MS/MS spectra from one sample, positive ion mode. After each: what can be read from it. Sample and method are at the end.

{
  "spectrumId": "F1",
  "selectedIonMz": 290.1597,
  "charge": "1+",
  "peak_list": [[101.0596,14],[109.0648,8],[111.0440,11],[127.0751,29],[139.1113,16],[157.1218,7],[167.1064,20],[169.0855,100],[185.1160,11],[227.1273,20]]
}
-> Peaks explained: 227.1273 C12H19O4+, 169.0855 C9H13O3+, 167.1064 C10H15O2+, 139.1113 C9H15O+, 127.0751 C7H11O2+, 101.0596 C5H9O2+. C13H24NO6+; most likely C13H20O6 as [M+NH4]+. No structure assigned. Confidence 0.92. RT 1.7 min.
Ranked candidates for C13H20O6 [M+NH4]+: 0.05 6,8-dioxotridecanedioic acid, O=C(O)CCCCC(=O)CC(=O)CCCCC(=O)O; 0.03 CCC1CC(=O)OC(C)CC(=O)OC(C)CC(=O)O1; 0.03 CC(C)(CC(=O)CC(=O)CC(C)(C)C(=O)O)C(=O)O (in silico); 0.89 none of these

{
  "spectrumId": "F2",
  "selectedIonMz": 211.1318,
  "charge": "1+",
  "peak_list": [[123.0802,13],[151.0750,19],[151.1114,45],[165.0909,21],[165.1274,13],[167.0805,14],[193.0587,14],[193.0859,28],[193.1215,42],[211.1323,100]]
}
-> Fragments: 193.1215 C12H17O2+, 165.0909 C10H13O2+, 151.1114 C10H15O+. C12H19O3+; most likely C12H18O3 as [M+H]+. No structure assigned. Confidence 0.91. RT 2.6 min.

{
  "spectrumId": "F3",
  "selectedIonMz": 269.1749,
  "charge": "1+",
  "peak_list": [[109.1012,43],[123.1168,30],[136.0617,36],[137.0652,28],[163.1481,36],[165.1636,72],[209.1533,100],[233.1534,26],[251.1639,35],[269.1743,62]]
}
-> Peaks explained: 209.1533 C13H21O2+, 165.1636 C12H21+, 109.1012 C8H13+. Composition C15H25O4+; not identified further. Confidence 0.99. RT 2.7 min.

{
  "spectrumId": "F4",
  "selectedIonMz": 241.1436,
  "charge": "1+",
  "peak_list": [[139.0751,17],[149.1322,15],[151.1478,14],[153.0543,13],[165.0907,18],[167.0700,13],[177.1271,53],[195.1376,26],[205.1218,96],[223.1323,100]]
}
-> Main product ions: 223.1323 C13H19O3+, 205.1218 C13H17O2+. Level 3: related to the [M+H]+ ion of Loliolide, CC1(C)CC(O)CC2(C)OC(=O)C=C12, with +C2H4O (+44.0262 Da). (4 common, 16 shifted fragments) Likely C13H20O4, observed as [M+H]+. The link is tentative. RT 2.8 min.

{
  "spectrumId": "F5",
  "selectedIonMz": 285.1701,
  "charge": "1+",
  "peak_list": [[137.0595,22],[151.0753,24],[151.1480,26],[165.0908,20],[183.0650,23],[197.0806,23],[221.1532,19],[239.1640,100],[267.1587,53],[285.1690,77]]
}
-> C15H25O5+; most likely C15H24O5 as [M+H]+. No structure assigned. Confidence 0.95. RT 2.8 min.
Ranked candidates for C15H24O5 [M+H]+: 0.10 CCCCC(C)CCCC1=C(O)C(CC(=O)O)OC1=O; 0.90 none of these

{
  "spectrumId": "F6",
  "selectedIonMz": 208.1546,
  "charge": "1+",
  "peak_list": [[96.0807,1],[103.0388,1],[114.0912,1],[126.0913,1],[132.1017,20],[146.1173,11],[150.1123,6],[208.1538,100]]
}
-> Assigned ions: 146.1173 C7H16NO2+, 132.1017 C6H14NO2+. Composition C9H22NO4+; not identified further. Confidence 1.00. RT 3.4 min.
Ranked candidates for C9H22NO4 [M]+: 0.19 tris(2-hydroxyethyl)-(2-hydroxypropyl)azanium, CC(O)C[N+](CCO)(CCO)CCO; 0.09 tris(2-hydroxyethyl)-(3-hydroxypropyl)azanium, OCCC[N+](CCO)(CCO)CCO; 0.72 none of these

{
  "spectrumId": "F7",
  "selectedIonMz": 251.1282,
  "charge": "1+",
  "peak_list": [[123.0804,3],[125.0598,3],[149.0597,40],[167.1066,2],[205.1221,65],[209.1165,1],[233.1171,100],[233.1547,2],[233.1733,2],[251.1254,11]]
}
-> Assigned ions: 233.1171 C14H17O3+, 205.1221 C13H17O2+, 149.0597 C9H9O2+. C14H19O4+; most likely C14H18O4 as [M+H]+. No structure assigned. Confidence 0.99. RT 3.9 min.
Ranked candidates for C14H18O4 [M+H]+: 0.22 5-(4-ethoxyphenyl)-3-methyl-5-oxopentanoic acid, CCOc1ccc(C(=O)CC(C)CC(=O)O)cc1; 0.17 6-(4-ethoxyphenyl)-6-oxohexanoic acid, CCOc1ccc(C(=O)CCCCC(=O)O)cc1; 0.61 none of these

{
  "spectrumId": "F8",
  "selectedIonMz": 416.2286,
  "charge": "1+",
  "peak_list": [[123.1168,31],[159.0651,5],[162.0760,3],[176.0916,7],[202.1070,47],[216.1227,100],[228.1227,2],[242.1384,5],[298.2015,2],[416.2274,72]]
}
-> Peaks explained: 216.1227 C10H18NO4+, 202.1070 C9H16NO4+, 123.1168 C9H15+. C20H34NO8+; most likely C20H33NO8 as [M+H]+. No structure assigned. Confidence 0.96. RT 3.9 min.
Ranked candidates for C20H33NO8 [M+H]+: 0.17 COC(=O)CCC(=O)OCCN1C(C)(C)CC(OC(=O)CCC(=O)O)CC1(C)C (in silico); 0.83 none of these

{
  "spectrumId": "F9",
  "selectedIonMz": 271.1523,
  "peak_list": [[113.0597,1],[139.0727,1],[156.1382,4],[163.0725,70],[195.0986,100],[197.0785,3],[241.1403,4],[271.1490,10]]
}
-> Unknown. RT 4.0 min.

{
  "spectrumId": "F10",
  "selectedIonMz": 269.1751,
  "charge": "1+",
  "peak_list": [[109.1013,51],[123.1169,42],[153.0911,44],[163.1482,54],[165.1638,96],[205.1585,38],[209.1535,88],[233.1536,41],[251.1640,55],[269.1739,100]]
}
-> Composition C15H25O4+; not identified further. Confidence 0.99. RT 4.7 min.

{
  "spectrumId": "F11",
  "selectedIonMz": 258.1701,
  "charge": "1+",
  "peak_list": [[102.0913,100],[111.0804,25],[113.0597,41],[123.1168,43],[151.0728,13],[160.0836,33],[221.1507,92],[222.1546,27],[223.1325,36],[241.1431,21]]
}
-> Fragment formulas: 123.1168 C9H15+, 113.0597 C6H9O2+. Composition C13H24NO4+; not identified further. Confidence 0.97. RT 5.4 min.

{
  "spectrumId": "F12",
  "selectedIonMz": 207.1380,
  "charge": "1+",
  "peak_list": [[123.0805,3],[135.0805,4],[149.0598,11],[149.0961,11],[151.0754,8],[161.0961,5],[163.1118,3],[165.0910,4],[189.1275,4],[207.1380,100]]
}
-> Fragments: 151.0754 C9H11O2+, 149.0961 C10H13O+, 149.0598 C9H9O2+. Composition C13H19O2+; not identified further. Confidence 1.00. RT 5.6 min.

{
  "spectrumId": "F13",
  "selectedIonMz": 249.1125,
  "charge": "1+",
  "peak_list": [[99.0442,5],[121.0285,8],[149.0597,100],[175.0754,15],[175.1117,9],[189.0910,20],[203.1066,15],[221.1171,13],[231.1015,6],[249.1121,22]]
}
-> Fragments: 189.0910 C12H13O2+, 175.0754 C11H11O2+, 149.0597 C9H9O2+. Composition C14H17O4+; not identified further. Confidence 1.00. RT 5.7 min.

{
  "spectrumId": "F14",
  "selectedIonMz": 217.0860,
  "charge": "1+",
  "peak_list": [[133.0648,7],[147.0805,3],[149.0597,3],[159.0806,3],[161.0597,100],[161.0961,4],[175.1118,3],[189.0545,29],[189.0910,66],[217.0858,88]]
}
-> Composition C13H13O3+; not identified further. Confidence 1.00. RT 5.8 min.

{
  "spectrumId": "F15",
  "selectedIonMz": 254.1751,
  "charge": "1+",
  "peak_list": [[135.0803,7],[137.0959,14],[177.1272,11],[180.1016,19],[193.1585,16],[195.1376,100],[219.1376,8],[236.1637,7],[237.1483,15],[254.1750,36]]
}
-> Main product ions: 195.1376 C12H19O2+, 193.1585 C13H21O+, 180.1016 C10H14NO2+. Composition C14H24NO3+; not identified further. Confidence 0.99. RT 6.1 min.

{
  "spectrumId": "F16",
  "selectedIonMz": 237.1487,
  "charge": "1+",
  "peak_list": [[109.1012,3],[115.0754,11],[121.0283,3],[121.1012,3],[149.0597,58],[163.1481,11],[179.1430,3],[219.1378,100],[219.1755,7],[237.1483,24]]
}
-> Fragment formulas: 219.1378 C14H19O2+, 163.1481 C12H19+, 149.0597 C9H9O2+. Composition C14H21O3+; not identified further. Confidence 1.00. RT 6.2 min.

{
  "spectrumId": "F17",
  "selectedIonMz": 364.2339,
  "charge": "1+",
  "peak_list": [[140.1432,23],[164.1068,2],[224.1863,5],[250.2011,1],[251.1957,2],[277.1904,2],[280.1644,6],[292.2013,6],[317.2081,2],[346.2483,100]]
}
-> Unassigned. RT 6.3 min.

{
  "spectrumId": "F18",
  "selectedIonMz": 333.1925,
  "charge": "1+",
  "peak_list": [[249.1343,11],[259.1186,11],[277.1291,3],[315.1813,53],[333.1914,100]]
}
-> Assigned ions: 315.1813 C17H23N4O2+, 259.1186 C13H15N4O2+. C17H25N4O3+; most likely C17H24N4O3 as [M+H]+. No structure assigned. Confidence 0.99. RT 6.4 min.
Ranked candidates for C17H24N4O3 [M+H]+: 0.13 CN(C)c1cc2c(cc1NC(=O)C(C)(C)C)n(C)c(=O)c(=O)n2C; 0.07 CC(C)c1cnc2c(c1NC(=O)C(C)(C)C)c(=O)n(C)c(=O)n2C; 0.05 CCCc1cnc2c(c1NC(=O)C(C)(C)C)c(=O)n(C)c(=O)n2C; 0.75 none of these

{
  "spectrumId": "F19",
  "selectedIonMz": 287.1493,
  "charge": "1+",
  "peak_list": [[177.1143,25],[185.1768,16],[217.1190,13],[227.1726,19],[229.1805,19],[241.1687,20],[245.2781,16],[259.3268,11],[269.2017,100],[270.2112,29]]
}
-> Not annotated. RT 6.7 min.

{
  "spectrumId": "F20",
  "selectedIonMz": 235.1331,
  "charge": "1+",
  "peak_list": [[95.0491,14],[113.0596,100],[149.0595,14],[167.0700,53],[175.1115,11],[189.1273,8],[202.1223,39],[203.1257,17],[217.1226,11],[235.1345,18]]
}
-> Fragments: 167.0700 C9H11O3+, 149.0595 C9H9O2+, 113.0596 C6H9O2+, 95.0491 C6H7O+. C14H19O3+; most likely C14H18O3 as [M+H]+. No structure assigned. Confidence 0.91. RT 6.9 min.

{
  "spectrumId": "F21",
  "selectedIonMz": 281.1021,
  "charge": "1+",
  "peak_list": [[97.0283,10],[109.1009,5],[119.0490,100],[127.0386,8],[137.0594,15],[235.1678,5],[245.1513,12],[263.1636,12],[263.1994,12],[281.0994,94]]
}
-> Main product ions: 137.0594 C8H9O2+, 119.0490 C8H7O+, 97.0283 C5H5O2+. Composition C14H17O6+; not identified further. Confidence 0.95. RT 7.0 min.

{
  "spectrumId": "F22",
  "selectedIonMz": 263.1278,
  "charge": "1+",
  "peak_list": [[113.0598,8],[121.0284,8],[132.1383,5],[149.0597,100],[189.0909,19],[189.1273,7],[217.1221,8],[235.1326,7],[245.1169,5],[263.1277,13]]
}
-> Assigned ions: 189.0909 C12H13O2+, 149.0597 C9H9O2+, 121.0284 C7H5O2+. Composition C15H19O4+; not identified further. Confidence 1.00. RT 7.2 min.

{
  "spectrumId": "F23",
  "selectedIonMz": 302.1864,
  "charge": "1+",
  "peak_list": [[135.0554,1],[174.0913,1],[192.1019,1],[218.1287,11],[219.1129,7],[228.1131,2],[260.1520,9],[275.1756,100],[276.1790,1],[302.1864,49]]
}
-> Peaks explained: 275.1756 C16H23N2O2+, 219.1129 C12H15N2O2+, 218.1287 C12H16N3O+. C17H24N3O2+; most likely C17H23N3O2 as [M+H]+. No structure assigned. Confidence 0.95. RT 7.5 min.

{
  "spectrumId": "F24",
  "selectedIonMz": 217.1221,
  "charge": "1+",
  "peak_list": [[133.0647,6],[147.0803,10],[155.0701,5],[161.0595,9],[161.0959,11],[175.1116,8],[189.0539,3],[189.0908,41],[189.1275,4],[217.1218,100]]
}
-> Peaks explained: 189.0908 C12H13O2+, 161.0959 C11H13O+. Composition C14H17O2+; not identified further. Confidence 0.92. RT 7.9 min.

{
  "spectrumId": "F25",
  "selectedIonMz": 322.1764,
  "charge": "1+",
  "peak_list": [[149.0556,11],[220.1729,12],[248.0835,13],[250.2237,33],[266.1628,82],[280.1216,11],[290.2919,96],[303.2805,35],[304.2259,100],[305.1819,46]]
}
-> Not annotated. RT 8.5 min.

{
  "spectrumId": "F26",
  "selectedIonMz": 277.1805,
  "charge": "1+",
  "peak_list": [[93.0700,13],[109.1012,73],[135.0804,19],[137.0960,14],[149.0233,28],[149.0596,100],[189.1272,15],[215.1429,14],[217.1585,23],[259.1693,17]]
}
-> C17H25O3+; most likely C17H24O3 as [M+H]+. No structure assigned. Confidence 0.97. RT 8.6 min.

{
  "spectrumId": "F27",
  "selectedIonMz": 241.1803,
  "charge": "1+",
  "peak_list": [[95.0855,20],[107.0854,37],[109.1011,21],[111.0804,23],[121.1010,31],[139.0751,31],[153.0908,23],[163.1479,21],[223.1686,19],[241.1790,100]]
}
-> Peaks explained: 153.0908 C9H13O2+, 139.0751 C8H11O2+, 121.1010 C9H13+, 111.0804 C7H11O+, 109.1011 C8H13+, 107.0854 C8H11+. Composition C14H25O3+; not identified further. Confidence 1.00. RT 8.8 min.

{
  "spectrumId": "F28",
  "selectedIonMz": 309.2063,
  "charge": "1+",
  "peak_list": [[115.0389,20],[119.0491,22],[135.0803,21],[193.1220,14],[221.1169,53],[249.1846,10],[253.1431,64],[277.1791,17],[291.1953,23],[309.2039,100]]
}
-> Fragment formulas: 291.1953 C18H27O3+, 253.1431 C14H21O4+, 221.1169 C13H17O3+, 135.0803 C9H11O+, 119.0491 C8H7O+, 115.0389 C5H7O3+. Composition C18H29O4+; not identified further. Confidence 0.99. RT 9.1 min.

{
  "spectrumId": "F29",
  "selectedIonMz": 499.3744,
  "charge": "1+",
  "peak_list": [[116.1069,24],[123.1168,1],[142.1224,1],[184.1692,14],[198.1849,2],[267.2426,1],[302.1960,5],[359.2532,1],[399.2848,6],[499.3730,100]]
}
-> Fragments: 399.2848 C21H39N2O5+, 302.1960 C15H28NO5+, 184.1692 C11H22NO+, 116.1069 C6H14NO+. C27H51N2O6+; most likely C27H50N2O6 as [M+H]+. No structure assigned. Confidence 0.94. RT 9.2 min.

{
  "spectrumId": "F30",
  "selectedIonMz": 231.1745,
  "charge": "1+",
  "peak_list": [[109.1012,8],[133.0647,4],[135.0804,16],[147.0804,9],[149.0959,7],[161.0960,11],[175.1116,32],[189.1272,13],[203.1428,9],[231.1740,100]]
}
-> Fragment formulas: 189.1272 C13H17O+, 175.1116 C12H15O+, 135.0804 C9H11O+. Composition C16H23O+; not identified further. Confidence 0.99. RT 9.4 min.

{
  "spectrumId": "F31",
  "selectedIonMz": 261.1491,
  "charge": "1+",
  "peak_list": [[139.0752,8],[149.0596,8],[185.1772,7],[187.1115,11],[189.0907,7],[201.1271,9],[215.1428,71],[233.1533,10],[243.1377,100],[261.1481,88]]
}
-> Main product ions: 243.1377 C16H19O2+, 215.1428 C15H19O+. C16H21O3+; most likely C16H20O3 as [M+H]+. No structure assigned. Confidence 0.86. RT 9.5 min.

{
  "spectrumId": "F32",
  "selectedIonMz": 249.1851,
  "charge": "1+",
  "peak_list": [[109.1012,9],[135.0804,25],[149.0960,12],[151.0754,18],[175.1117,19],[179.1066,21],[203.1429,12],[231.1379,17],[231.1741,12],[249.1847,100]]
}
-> Peaks explained: 231.1741 C16H23O+, 179.1066 C11H15O2+, 175.1117 C12H15O+, 151.0754 C9H11O2+, 149.0960 C10H13O+, 135.0804 C9H11O+. Composition C16H25O2+; not identified further. Confidence 1.00. RT 9.6 min.

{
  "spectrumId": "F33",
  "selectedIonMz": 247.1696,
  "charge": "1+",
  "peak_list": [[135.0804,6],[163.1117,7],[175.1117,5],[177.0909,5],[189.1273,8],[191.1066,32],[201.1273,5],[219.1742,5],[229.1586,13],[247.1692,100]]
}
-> Assigned ions: 229.1586 C16H21O+, 219.1742 C15H23O+, 191.1066 C12H15O2+, 189.1273 C13H17O+, 163.1117 C11H15O+, 135.0804 C9H11O+. Composition C16H23O2+; not identified further. Confidence 0.99. RT 9.8 min.

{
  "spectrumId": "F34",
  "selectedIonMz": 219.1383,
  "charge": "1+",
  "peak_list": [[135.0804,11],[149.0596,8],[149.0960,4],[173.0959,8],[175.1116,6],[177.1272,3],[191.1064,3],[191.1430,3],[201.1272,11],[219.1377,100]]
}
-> Fragments: 201.1272 C14H17O+, 173.0959 C12H13O+, 135.0804 C9H11O+. Composition C14H19O2+; not identified further. Confidence 0.99. RT 9.9 min.

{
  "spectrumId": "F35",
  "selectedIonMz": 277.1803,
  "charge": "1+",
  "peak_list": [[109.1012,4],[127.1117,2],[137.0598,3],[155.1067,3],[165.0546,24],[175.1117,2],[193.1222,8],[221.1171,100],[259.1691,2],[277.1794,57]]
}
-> Assigned ions: 221.1171 C13H17O3+, 193.1222 C12H17O2+, 165.0546 C9H9O3+, 109.1012 C8H13+. Composition C17H25O3+; not identified further. Confidence 1.00. RT 10.2 min.

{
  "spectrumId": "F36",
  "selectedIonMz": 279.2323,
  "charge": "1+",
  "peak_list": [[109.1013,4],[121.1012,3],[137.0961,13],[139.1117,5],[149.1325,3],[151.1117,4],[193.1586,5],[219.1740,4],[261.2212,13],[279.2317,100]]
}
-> Main product ions: 261.2212 C18H29O+, 219.1740 C15H23O+, 193.1586 C13H21O+, 139.1117 C9H15O+, 137.0961 C9H13O+, 109.1013 C8H13+. Composition C18H31O2+; not identified further. Confidence 1.00. RT 10.4 min.

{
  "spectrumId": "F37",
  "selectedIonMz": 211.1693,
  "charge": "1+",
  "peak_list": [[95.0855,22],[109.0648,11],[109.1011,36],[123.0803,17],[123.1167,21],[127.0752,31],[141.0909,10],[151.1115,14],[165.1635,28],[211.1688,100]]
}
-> Peaks explained: 165.1635 C12H21+, 127.0752 C7H11O2+, 109.1011 C8H13+, 95.0855 C7H11+. C13H23O2+; most likely C13H22O2 as [M+H]+. No structure assigned. Confidence 0.98. RT 11.0 min.
Ranked candidates for C13H22O2 [M+H]+: 0.17 2-heptyl-3,4-dimethyl-2H-furan-5-one, CCCCCCCC1OC(=O)C(C)=C1C; 0.04 5-methyl-3-(5-methylheptyl)furan-2(5H)-one, CCC(C)CCCCC1=CC(C)OC1=O; 0.03 3-nonylideneoxolan-2-one, CCCCCCCCC=C1CCOC1=O; 0.76 none of these

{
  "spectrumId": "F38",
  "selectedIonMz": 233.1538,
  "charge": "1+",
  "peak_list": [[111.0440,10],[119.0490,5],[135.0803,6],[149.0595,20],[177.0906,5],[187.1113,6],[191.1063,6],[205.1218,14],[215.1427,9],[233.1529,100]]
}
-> Fragment formulas: 215.1427 C15H19O+, 205.1218 C13H17O2+, 149.0595 C9H9O2+, 111.0440 C6H7O2+. C15H21O2+; most likely C15H20O2 as [M+H]+. No structure assigned. Confidence 0.87. RT 11.1 min.

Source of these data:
Species: Homo sapiens
Acquired on: LTQ Orbitrap Velos
Preparation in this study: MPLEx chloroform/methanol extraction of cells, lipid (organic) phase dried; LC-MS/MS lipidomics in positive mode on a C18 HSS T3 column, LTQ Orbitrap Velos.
Time: 36 h
Treatment: mock infection (control)
Method: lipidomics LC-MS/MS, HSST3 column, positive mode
Material: primary lung fibroblasts
Data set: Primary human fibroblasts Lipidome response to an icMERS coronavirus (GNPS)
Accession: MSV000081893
